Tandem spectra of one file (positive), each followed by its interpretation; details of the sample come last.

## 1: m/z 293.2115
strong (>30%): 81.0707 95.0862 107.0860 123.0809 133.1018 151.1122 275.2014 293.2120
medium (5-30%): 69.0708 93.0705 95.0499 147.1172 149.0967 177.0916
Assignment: The ion is C18H29O3+. Class: Fatty Acyls. It comes off at 848 s.
Peak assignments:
293.2120: C18H29O3+ (precursor)
275.2014: C18H27O2+ loss of H2O
177.0916: C11H13O2+
151.1122: C10H15O+
149.0967: C10H13O+
147.1172: C11H15+
133.1018: C10H13+
123.0809: C8H11O+
107.0860: C8H11+
95.0862: C7H11+
95.0499: C6H7O+
93.0705: C7H9+
81.0707: C6H9+
69.0708: C5H9+

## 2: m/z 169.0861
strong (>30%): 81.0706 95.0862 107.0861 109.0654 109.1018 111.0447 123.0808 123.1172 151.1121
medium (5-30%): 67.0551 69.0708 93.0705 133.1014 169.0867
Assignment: Ion C9H13O3+, likely [M+H]+ of C9H12O3; structure open. It comes off at 848 s.
Peak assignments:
169.0867: C9H13O3+ (precursor)
123.0808: C8H11O+ loss of CH2O2
111.0447: C6H7O2+ loss of C3H6O
109.0654: C7H9O+ loss of C2H4O2
107.0861: C8H11+ loss of CH2O3
95.0862: C7H11+ loss of C2H2O3
93.0705: C7H9+ loss of C2H4O3
81.0706: C6H9+ loss of C3H4O3
69.0708: C5H9+
67.0551: C5H7+

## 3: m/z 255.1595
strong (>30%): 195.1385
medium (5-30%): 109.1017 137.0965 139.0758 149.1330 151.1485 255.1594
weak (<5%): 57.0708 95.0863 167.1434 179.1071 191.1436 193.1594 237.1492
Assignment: The ion is C14H23O4+. It comes off at 849 s.
Peak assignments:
255.1594: C14H23O4+ (precursor)
195.1385: C12H19O2+ loss of C2H4O2
191.1436: C13H19O+ loss of CH2O2 + H2O
151.1485: C11H19+
149.1330: C11H17+
139.0758: C8H11O2+
137.0965: C9H13O+
109.1017: C8H13+
95.0863: C7H11+
57.0708: C4H9+

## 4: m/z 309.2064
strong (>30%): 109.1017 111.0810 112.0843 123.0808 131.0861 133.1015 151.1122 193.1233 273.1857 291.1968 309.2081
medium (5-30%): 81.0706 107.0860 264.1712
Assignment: The ion is C18H29O4+. It comes off at 849 s.
Peak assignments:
309.2081: C18H29O4+ (precursor)
291.1968: C18H27O3+ loss of H2O
273.1857: C18H25O2+ loss of 2 H2O
193.1233: C12H17O2+
151.1122: C10H15O+
133.1015: C10H13+
131.0861: C10H11+
123.0808: C8H11O+
111.0810: C7H11O+
109.1017: C8H13+
107.0860: C8H11+
81.0706: C6H9+

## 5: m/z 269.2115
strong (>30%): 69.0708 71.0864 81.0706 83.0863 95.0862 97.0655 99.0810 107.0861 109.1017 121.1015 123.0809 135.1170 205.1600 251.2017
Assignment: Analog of 5-Dodecanolide (CCCCCCCC1CCCC(=O)O1); mass difference +70.0419, +C4H6O. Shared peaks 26, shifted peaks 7. That gives C16H28O3 ([M+H]+). The link is tentative. It comes off at 849 s.
Peak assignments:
251.2017: C16H27O2+ loss of H2O
205.1600: C14H21O+ loss of C2H8O2
135.1170: C10H15+
123.0809: C8H11O+
121.1015: C9H13+
109.1017: C8H13+
107.0861: C8H11+
99.0810: C6H11O+
97.0655: C6H9O+
95.0862: C7H11+
83.0863: C6H11+
81.0706: C6H9+
71.0864: C5H11+
69.0708: C5H9+

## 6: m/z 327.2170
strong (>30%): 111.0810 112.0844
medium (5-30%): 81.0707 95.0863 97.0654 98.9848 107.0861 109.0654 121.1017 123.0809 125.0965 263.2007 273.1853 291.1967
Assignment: Ion C18H31O5+, likely [M+H]+ of C18H30O5; structure open. It comes off at 849 s.
Peak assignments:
291.1967: C18H27O3+ loss of 2 H2O
273.1853: C18H25O2+ loss of 3 H2O
263.2007: C17H27O2+ loss of CH2O2 + H2O
125.0965: C8H13O+
123.0809: C8H11O+
121.1017: C9H13+
111.0810: C7H11O+
109.0654: C7H9O+
107.0861: C8H11+
97.0654: C6H9O+
95.0863: C7H11+
81.0707: C6H9+

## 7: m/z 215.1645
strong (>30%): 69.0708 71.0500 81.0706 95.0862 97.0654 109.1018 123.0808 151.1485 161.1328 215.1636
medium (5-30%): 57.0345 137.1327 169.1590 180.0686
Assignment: Ion C12H23O3+, likely [M+H]+ of C12H22O3; structure open. It comes off at 849 s.
Peak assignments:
215.1636: C12H23O3+ (precursor)
169.1590: C11H21O+ loss of CH2O2
161.1328: C12H17+ loss of 3 H2O
151.1485: C11H19+ loss of CH2O2 + H2O
137.1327: C10H17+ loss of C2H6O3
109.1018: C8H13+
97.0654: C6H9O+
95.0862: C7H11+
81.0706: C6H9+
71.0500: C4H7O+
69.0708: C5H9+
57.0345: C3H5O+

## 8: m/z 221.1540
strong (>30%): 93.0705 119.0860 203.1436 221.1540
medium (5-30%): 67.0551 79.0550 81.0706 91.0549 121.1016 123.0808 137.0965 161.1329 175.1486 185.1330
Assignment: The ion is C14H21O2+. It comes off at 850 s.
Peak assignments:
221.1540: C14H21O2+ (precursor)
203.1436: C14H19O+ loss of H2O
185.1330: C14H17+ loss of 2 H2O
175.1486: C13H19+ loss of CH2O2
161.1329: C12H17+ loss of C2H4O2
137.0965: C9H13O+ loss of C5H8O
123.0808: C8H11O+ loss of C6H10O
121.1016: C9H13+
119.0860: C9H11+
93.0705: C7H9+
91.0549: C7H7+
81.0706: C6H9+
79.0550: C6H7+
67.0551: C5H7+

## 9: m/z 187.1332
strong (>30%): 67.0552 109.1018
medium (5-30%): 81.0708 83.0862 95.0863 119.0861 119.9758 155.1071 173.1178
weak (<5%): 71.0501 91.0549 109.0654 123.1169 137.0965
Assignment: Ion C10H19O3+, likely [M+H]+ of C10H18O3; structure open. It comes off at 850 s.
Peak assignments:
173.1178: C9H17O3+ loss of CH2
155.1071: C9H15O2+ loss of CH4O
137.0965: C9H13O+ loss of CH6O2
119.0861: C9H11+ loss of CH8O3
109.1018: C8H13+ loss of C2H6O3
109.0654: C7H9O+ loss of C3H10O2
95.0863: C7H11+ loss of C3H8O3
83.0862: C6H11+
81.0708: C6H9+
67.0552: C5H7+
Structure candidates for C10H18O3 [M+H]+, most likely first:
Methyl 9-oxononanoate, COC(=O)CCCCCCCC=O, p=0.33
not listed, p=0.67

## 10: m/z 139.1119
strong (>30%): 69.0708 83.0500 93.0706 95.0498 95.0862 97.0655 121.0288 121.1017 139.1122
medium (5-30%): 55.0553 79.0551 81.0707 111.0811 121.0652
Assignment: The ion is C9H15O+. It comes off at 850 s.
Peak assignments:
139.1122: C9H15O+ (precursor)
121.1017: C9H13+ loss of H2O
111.0811: C7H11O+ loss of C2H4
97.0655: C6H9O+ loss of C3H6
95.0862: C7H11+ loss of C2H4O
95.0498: C6H7O+ loss of C3H8
93.0706: C7H9+ loss of C2H6O
83.0500: C5H7O+ loss of C4H8
81.0707: C6H9+ loss of C3H6O
79.0551: C6H7+ loss of C3H8O
69.0708: C5H9+ loss of C4H6O
55.0553: C4H7+ loss of C5H8O

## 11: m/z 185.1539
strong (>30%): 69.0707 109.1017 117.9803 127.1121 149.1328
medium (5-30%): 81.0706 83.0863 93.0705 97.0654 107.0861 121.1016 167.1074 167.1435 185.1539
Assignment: Ion C11H21O2+, likely [M+H]+ of C11H20O2; structure open. It comes off at 850 s.
Peak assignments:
185.1539: C11H21O2+ (precursor)
167.1435: C11H19O+ loss of H2O
149.1328: C11H17+ loss of 2 H2O
127.1121: C8H15O+ loss of C3H6O
121.1016: C9H13+ loss of C2H8O2
109.1017: C8H13+ loss of C3H8O2
107.0861: C8H11+ loss of C3H10O2
97.0654: C6H9O+ loss of C5H12O
93.0705: C7H9+ loss of C4H12O2
83.0863: C6H11+
81.0706: C6H9+
69.0707: C5H9+

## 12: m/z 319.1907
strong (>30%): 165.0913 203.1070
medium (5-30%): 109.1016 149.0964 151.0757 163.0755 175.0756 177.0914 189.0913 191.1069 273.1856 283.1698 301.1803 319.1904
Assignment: Ion C19H27O4+, likely [M+H]+ of C19H26O4; structure open. It comes off at 851 s.
Peak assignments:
319.1904: C19H27O4+ (precursor)
301.1803: C19H25O3+ loss of H2O
283.1698: C19H23O2+ loss of 2 H2O
273.1856: C18H25O2+ loss of CH2O2
203.1070: C13H15O2+
191.1069: C12H15O2+
189.0913: C12H13O2+
177.0914: C11H13O2+
175.0756: C11H11O2+
165.0913: C10H13O2+
163.0755: C10H11O2+
151.0757: C9H11O2+
149.0964: C10H13O+
109.1016: C8H13+
Structure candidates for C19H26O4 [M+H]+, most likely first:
Cc1c(C)c2c(c(C)c1O)C=CC(C)(CCCC(C)C(=O)O)O2 (in silico), p=0.12
not listed, p=0.88

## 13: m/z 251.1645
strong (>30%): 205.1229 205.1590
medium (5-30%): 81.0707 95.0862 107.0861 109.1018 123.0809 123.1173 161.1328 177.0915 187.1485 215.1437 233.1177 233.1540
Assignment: The ion is C15H23O3+. It comes off at 851 s.
Peak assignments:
233.1540: C15H21O2+ loss of H2O
215.1437: C15H19O+ loss of 2 H2O
205.1590: C14H21O+ loss of CH2O2
205.1229: C13H17O2+ loss of C2H6O
187.1485: C14H19+ loss of CH2O2 + H2O
177.0915: C11H13O2+ loss of C4H10O
161.1328: C12H17+ loss of C3H6O3
123.1173: C9H15+
123.0809: C8H11O+
109.1018: C8H13+
107.0861: C8H11+
95.0862: C7H11+
81.0707: C6H9+

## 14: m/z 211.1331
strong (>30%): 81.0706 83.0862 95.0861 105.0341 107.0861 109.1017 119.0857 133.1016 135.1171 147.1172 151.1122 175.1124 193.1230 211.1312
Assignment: The ion is C12H19O3+. It comes off at 852 s.
Peak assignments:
193.1230: C12H17O2+ loss of H2O
175.1124: C12H15O+ loss of 2 H2O
151.1122: C10H15O+ loss of C2H4O2
147.1172: C11H15+ loss of CH2O2 + H2O
135.1171: C10H15+ loss of C2H4O3
133.1016: C10H13+ loss of C2H6O3
119.0857: C9H11+ loss of C3H8O3
109.1017: C8H13+
107.0861: C8H11+
105.0341: C7H5O+
95.0861: C7H11+
83.0862: C6H11+
81.0706: C6H9+

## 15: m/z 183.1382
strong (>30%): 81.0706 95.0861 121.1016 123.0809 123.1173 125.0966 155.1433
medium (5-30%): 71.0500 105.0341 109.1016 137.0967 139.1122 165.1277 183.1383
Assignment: The ion is C11H19O2+. It comes off at 853 s.
Peak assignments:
183.1383: C11H19O2+ (precursor)
165.1277: C11H17O+ loss of H2O
155.1433: C10H19O+ loss of CO
139.1122: C9H15O+ loss of C2H4O
137.0967: C9H13O+ loss of C2H6O
125.0966: C8H13O+ loss of C3H6O
123.1173: C9H15+ loss of C2H4O2
123.0809: C8H11O+ loss of C3H8O
121.1016: C9H13+ loss of C2H6O2
109.1016: C8H13+ loss of C3H6O2
95.0861: C7H11+ loss of C4H8O2
81.0706: C6H9+
71.0500: C4H7O+
Structure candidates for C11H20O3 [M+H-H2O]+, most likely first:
4-heptanoyl butyric acid, CCCCCCC(=O)CCCC(=O)O, p=0.32
not listed, p=0.68

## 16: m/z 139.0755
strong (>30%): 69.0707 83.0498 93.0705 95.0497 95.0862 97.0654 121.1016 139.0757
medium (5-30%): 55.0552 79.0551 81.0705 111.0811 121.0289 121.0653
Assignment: The ion is C8H11O2+. It comes off at 853 s.
Peak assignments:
139.0757: C8H11O2+ (precursor)
121.0653: C8H9O+ loss of H2O
111.0811: C7H11O+ loss of CO
97.0654: C6H9O+ loss of C2H2O
95.0862: C7H11+ loss of CO2
95.0497: C6H7O+ loss of C2H4O
93.0705: C7H9+ loss of CH2O2
83.0498: C5H7O+ loss of C3H4O
81.0705: C6H9+ loss of C2H2O2
79.0551: C6H7+ loss of C2H4O2
69.0707: C5H9+ loss of C3H2O2
55.0552: C4H7+ loss of C4H4O2

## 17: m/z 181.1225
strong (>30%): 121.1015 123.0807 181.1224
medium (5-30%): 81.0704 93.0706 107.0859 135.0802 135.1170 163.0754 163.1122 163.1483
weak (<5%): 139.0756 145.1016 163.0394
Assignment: The ion is C11H17O2+. It comes off at 853 s.
Peak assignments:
181.1224: C11H17O2+ (precursor)
163.1122: C11H15O+ loss of H2O
145.1016: C11H13+ loss of 2 H2O
139.0756: C8H11O2+ loss of C3H6
135.1170: C10H15+ loss of CH2O2
135.0802: C9H11O+ loss of C2H6O
123.0807: C8H11O+ loss of C3H6O
121.1015: C9H13+ loss of C2H4O2
107.0859: C8H11+ loss of C3H6O2
93.0706: C7H9+ loss of C4H8O2
81.0704: C6H9+

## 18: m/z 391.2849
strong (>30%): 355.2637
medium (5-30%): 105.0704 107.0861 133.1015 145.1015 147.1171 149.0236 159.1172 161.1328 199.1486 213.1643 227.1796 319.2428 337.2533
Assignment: C24H40O5, seen as [M+H-H2O]+. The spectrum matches cholic acid, CC(CCC(=O)O)C1CCC2C3C(O)CC4CC(O)CCC4(C)C3CC(O)C12C (MSI level 2). Ambiguous: 1,3,12-Trihydroxycholan-24-oic acid (CC(CCC(=O)O)C1CCC2C3CCC4CC(O)CC(O)C4(C)C3CC(O)C12C) fits too. It comes off at 853 s.
Peak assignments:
355.2637: C24H35O2+ loss of 2 H2O
337.2533: C24H33O+ loss of 3 H2O
319.2428: C24H31+ loss of H8O4
227.1796: C17H23+
213.1643: C16H21+
199.1486: C15H19+
161.1328: C12H17+
159.1172: C12H15+
149.0236: C8H5O3+
147.1171: C11H15+
145.1015: C11H13+
133.1015: C10H13+
107.0861: C8H11+
105.0704: C8H9+

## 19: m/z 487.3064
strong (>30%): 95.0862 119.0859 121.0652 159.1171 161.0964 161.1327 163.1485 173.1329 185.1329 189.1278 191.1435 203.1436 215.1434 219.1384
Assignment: The ion is C29H43O6+. It comes off at 853 s.
Peak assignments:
219.1384: C14H19O2+
215.1434: C15H19O+
203.1436: C14H19O+
191.1435: C13H19O+
189.1278: C13H17O+
185.1329: C14H17+
173.1329: C13H17+
163.1485: C12H19+
161.1327: C12H17+
161.0964: C11H13O+
159.1171: C12H15+
121.0652: C8H9O+
119.0859: C9H11+
95.0862: C7H11+

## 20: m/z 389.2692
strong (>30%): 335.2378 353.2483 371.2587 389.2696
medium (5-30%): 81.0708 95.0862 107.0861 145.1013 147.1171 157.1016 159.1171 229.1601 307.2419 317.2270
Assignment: The ion is C24H37O4+. Class: Steroids and steroid derivatives. It comes off at 853 s.
Peak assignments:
389.2696: C24H37O4+ (precursor)
371.2587: C24H35O3+ loss of H2O
353.2483: C24H33O2+ loss of 2 H2O
335.2378: C24H31O+ loss of 3 H2O
317.2270: C24H29+ loss of H8O4
307.2419: C23H31+ loss of CH6O4
229.1601: C16H21O+
159.1171: C12H15+
157.1016: C12H13+
147.1171: C11H15+
145.1013: C11H13+
107.0861: C8H11+
95.0862: C7H11+
81.0708: C6H9+
Structure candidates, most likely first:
CC(CCC(=O)O)C1CCC2C3C(=O)C(O)C4CC(O)CCC4(C)C3CCC12C as [M+H-H2O]+, p=0.30
9(11),(5beta)-Cholenic acid-3alpha-ol-12-one, CC(CCC(=O)O)C1CCC2C3CCC4CC(O)CCC4(C)C3=CC(=O)C12C as [M+H]+, p=0.07
3beta-Hydroxy-11-oxo-5beta-chol-8-en-24-oic Acid, CC(CCC(=O)O)C1CCC2C3=C(C(=O)CC21C)C1(C)CCC(O)CC1CC3 as [M+H]+, p=0.05
3,6-Diketocholanic acid, CC(CCC(=O)O)C1CCC2C3CC(=O)C4CC(=O)CCC4(C)C3CCC12C as [M+H]+, p=0.04
not listed, p=0.54

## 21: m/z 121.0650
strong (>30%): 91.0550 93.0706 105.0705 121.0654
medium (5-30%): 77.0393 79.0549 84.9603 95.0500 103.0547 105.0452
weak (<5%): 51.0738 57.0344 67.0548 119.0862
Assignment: The ion is C8H9O+. It comes off at 854 s.
Peak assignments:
121.0654: C8H9O+ (precursor)
103.0547: C8H7+ loss of H2O
95.0500: C6H7O+ loss of C2H2
93.0706: C7H9+ loss of CO
91.0550: C7H7+ loss of CH2O
79.0549: C6H7+ loss of C2H2O
77.0393: C6H5+ loss of C2H4O

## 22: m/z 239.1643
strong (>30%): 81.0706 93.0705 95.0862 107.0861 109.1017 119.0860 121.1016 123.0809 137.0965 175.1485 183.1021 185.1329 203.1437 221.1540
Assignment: The ion is C14H23O3+. It comes off at 855 s.
Peak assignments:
221.1540: C14H21O2+ loss of H2O
203.1437: C14H19O+ loss of 2 H2O
185.1329: C14H17+ loss of 3 H2O
183.1021: C10H15O3+ loss of C4H8
175.1485: C13H19+ loss of CH2O2 + H2O
137.0965: C9H13O+
123.0809: C8H11O+
121.1016: C9H13+
119.0860: C9H11+
109.1017: C8H13+
107.0861: C8H11+
95.0862: C7H11+
93.0705: C7H9+
81.0706: C6H9+

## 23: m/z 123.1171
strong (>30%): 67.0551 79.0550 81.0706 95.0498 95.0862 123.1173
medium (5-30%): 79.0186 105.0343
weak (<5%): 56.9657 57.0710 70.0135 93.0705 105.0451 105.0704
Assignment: The ion is C9H15+. May be an in-source fragment. It comes off at 855 s.
Peak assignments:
123.1173: C9H15+ (precursor)
95.0862: C7H11+ loss of C2H4
81.0706: C6H9+ loss of C3H6
79.0550: C6H7+ loss of C3H8
67.0551: C5H7+ loss of C4H8

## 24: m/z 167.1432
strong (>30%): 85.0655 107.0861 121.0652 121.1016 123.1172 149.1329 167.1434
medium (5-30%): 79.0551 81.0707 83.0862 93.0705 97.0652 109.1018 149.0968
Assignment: The ion is C11H19O+. It comes off at 855 s.
Peak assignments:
167.1434: C11H19O+ (precursor)
149.1329: C11H17+ loss of H2O
123.1172: C9H15+ loss of C2H4O
121.1016: C9H13+ loss of C2H6O
109.1018: C8H13+ loss of C3H6O
107.0861: C8H11+ loss of C3H8O
97.0652: C6H9O+ loss of C5H10
93.0705: C7H9+ loss of C4H10O
85.0655: C5H9O+ loss of C6H10
83.0862: C6H11+ loss of C5H8O
81.0707: C6H9+ loss of C5H10O
79.0551: C6H7+ loss of C5H12O
Structure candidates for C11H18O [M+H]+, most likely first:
2,6,6-Trimethyl-1-cyclohexene-1-acetaldehyde, CC1=C(CC=O)C(C)(C)CCC1, p=0.24
not listed, p=0.76

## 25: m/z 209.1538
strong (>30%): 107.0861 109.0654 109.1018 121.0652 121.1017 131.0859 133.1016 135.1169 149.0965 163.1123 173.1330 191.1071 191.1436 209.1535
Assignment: The ion is C13H21O2+. It comes off at 855 s.
Peak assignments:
209.1535: C13H21O2+ (precursor)
191.1436: C13H19O+ loss of H2O
173.1330: C13H17+ loss of 2 H2O
163.1123: C11H15O+ loss of C2H6O
149.0965: C10H13O+ loss of C3H8O
135.1169: C10H15+ loss of C3H6O2
133.1016: C10H13+ loss of C3H8O2
131.0859: C10H11+ loss of C3H10O2
121.1017: C9H13+ loss of C4H8O2
121.0652: C8H9O+ loss of C5H12O
109.1018: C8H13+
109.0654: C7H9O+
107.0861: C8H11+

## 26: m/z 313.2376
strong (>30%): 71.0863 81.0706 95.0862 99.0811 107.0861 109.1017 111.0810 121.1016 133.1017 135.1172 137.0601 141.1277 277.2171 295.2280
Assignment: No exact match. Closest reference: FA 18:2;O3 ([M+H-H2O]+ 311.2217), shifted by +2.0157 (+H2). 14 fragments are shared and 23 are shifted. Ion formula C18H33O4+. The formula is firmer than the structure. It comes off at 856 s.
Peak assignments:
295.2280: C18H31O3+ loss of H2O
277.2171: C18H29O2+ loss of 2 H2O
135.1172: C10H15+
133.1017: C10H13+
121.1016: C9H13+
111.0810: C7H11O+
109.1017: C8H13+
107.0861: C8H11+
99.0811: C6H11O+
95.0862: C7H11+
81.0706: C6H9+
71.0863: C5H11+

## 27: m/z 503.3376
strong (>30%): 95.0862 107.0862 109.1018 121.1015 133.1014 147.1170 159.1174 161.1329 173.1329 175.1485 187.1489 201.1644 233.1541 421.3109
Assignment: Tentative: ilexgeninA (C30H46O6, [M+H]+), CC1CCC2(C(=O)O)CCC3(C)C(=CCC4C5(C)CCC(O)C(C)(C(=O)O)C5CCC43C)C2C1(C)O, or a close isomer. Class: Lipids and lipid-like molecules / Prenol lipids. It comes off at 856 s.
Peak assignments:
421.3109: C29H41O2+ loss of CH6O4
201.1644: C15H21+
187.1489: C14H19+
175.1485: C13H19+
173.1329: C13H17+
161.1329: C12H17+
159.1174: C12H15+
147.1170: C11H15+
133.1014: C10H13+
121.1015: C9H13+
109.1018: C8H13+
107.0862: C8H11+
95.0862: C7H11+

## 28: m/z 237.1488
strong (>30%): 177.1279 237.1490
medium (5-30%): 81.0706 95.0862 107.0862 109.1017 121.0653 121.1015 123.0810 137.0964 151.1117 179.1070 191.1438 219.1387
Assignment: The ion is C14H21O3+. It comes off at 857 s.
Peak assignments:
237.1490: C14H21O3+ (precursor)
219.1387: C14H19O2+ loss of H2O
191.1438: C13H19O+ loss of CH2O2
179.1070: C11H15O2+ loss of C3H6O
177.1279: C12H17O+ loss of C2H4O2
151.1117: C10H15O+ loss of C4H6O2
137.0964: C9H13O+
123.0810: C8H11O+
121.1015: C9H13+
121.0653: C8H9O+
109.1017: C8H13+
107.0862: C8H11+
95.0862: C7H11+
81.0706: C6H9+

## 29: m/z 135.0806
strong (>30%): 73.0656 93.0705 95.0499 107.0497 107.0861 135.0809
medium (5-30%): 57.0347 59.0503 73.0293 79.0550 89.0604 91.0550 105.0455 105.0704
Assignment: The ion is C9H11O+. It comes off at 858 s.
Peak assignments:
135.0809: C9H11O+ (precursor)
107.0861: C8H11+ loss of CO
107.0497: C7H7O+ loss of C2H4
105.0704: C8H9+ loss of CH2O
95.0499: C6H7O+ loss of C3H4
93.0705: C7H9+ loss of C2H2O
91.0550: C7H7+ loss of C2H4O
79.0550: C6H7+ loss of C3H4O
59.0503: C3H7O+ loss of C6H4
57.0347: C3H5O+ loss of C6H6

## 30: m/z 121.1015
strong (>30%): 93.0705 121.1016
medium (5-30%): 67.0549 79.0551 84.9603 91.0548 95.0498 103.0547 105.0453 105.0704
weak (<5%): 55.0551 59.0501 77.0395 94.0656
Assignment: The ion is C9H13+. It comes off at 858 s.
Peak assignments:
121.1016: C9H13+ (precursor)
105.0704: C8H9+ loss of CH4
93.0705: C7H9+ loss of C2H4
91.0548: C7H7+ loss of C2H6
79.0551: C6H7+ loss of C3H6
67.0549: C5H7+ loss of C4H6
Structure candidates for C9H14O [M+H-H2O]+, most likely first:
2-methylocta-3,5,7-trien-2-ol, C=CC=CC=CC(C)(C)O, p=0.06
nona-3,5,7-trien-2-ol, CC=CC=CC=CC(C)O, p=0.06
2,6-dimethylhept-5-en-3-yn-2-ol, CC(C)=CC#CC(C)(C)O, p=0.04
not listed, p=0.84

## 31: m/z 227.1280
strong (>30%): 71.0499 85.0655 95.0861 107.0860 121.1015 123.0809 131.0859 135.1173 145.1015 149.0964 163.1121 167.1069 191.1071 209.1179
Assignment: The ion is C12H19O4+. Class: Fatty Acyls. It comes off at 858 s.
Peak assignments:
209.1179: C12H17O3+ loss of H2O
191.1071: C12H15O2+ loss of 2 H2O
167.1069: C10H15O2+ loss of C2H4O2
163.1121: C11H15O+ loss of CH2O2 + H2O
149.0964: C10H13O+ loss of C2H6O3
145.1015: C11H13+ loss of CH6O4
135.1173: C10H15+ loss of C2H4O4
131.0859: C10H11+ loss of C2H8O4
123.0809: C8H11O+
121.1015: C9H13+
107.0860: C8H11+
95.0861: C7H11+
85.0655: C5H9O+
71.0499: C4H7O+

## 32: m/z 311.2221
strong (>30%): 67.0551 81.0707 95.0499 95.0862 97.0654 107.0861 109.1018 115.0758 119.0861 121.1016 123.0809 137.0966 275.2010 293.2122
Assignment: The ion is C18H31O4+. It comes off at 858 s.
Peak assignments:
293.2122: C18H29O3+ loss of H2O
275.2010: C18H27O2+ loss of 2 H2O
137.0966: C9H13O+
123.0809: C8H11O+
121.1016: C9H13+
119.0861: C9H11+
115.0758: C6H11O2+
109.1018: C8H13+
107.0861: C8H11+
97.0654: C6H9O+
95.0862: C7H11+
95.0499: C6H7O+
81.0707: C6H9+
67.0551: C5H7+

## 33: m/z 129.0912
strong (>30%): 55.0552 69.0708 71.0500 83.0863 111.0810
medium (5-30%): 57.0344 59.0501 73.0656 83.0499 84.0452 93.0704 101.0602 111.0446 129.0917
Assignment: Ion C7H13O2+, likely [M+H]+ of C7H12O2; structure open. It comes off at 859 s.
Peak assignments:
129.0917: C7H13O2+ (precursor)
111.0810: C7H11O+ loss of H2O
101.0602: C5H9O2+ loss of C2H4
93.0704: C7H9+ loss of 2 H2O
83.0863: C6H11+ loss of CH2O2
83.0499: C5H7O+ loss of C2H6O
73.0656: C4H9O+ loss of C3H4O
71.0500: C4H7O+ loss of C3H6O
69.0708: C5H9+ loss of C2H4O2
59.0501: C3H7O+ loss of C4H6O
57.0344: C3H5O+ loss of C4H8O
55.0552: C4H7+ loss of C3H6O2

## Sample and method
Organism or sample type: Mus musculus
Mass spectrometer: Q-Exactive
Study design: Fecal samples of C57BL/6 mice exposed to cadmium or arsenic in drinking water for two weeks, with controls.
This injection: strain: C57BL/6; material: feces; method: nanoLC Q-Exactive positive DDA; time: 2 weeks exposure; medium: drinking water
Dataset: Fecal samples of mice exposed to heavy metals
